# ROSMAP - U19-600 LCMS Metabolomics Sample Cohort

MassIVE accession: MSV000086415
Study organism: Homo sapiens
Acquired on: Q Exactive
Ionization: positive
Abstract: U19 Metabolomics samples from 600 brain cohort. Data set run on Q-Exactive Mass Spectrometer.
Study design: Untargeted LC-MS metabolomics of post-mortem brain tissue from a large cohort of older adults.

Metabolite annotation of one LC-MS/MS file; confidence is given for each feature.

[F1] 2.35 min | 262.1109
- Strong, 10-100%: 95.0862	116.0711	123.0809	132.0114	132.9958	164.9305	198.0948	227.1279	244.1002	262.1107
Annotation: Fragments: 132.0114 C4H6NO2S+, 95.0862 C7H11+. C11H20NO4S+; most likely C11H19NO4S as [M+H]+. No structure assigned. Likely class: Carboxylic acids and derivatives.
Ranked candidates for C11H19NO4S [M+H]+: 20% O=C(O)CCCCCCC1NC(C(=O)O)CS1 (in silico); 80% other

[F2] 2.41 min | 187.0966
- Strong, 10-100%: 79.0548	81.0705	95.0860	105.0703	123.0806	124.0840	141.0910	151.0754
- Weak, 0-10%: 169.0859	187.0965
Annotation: Main product ions: 123.0806 C8H11O+, 95.0860 C7H11+, 81.0705 C6H9+. The ion is C9H15O4+.

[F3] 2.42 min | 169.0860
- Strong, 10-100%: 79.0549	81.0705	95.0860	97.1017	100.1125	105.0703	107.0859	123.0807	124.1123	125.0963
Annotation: Peaks explained: 123.0807 C8H11O+, 95.0860 C7H11+. The ion is C9H13O3+.
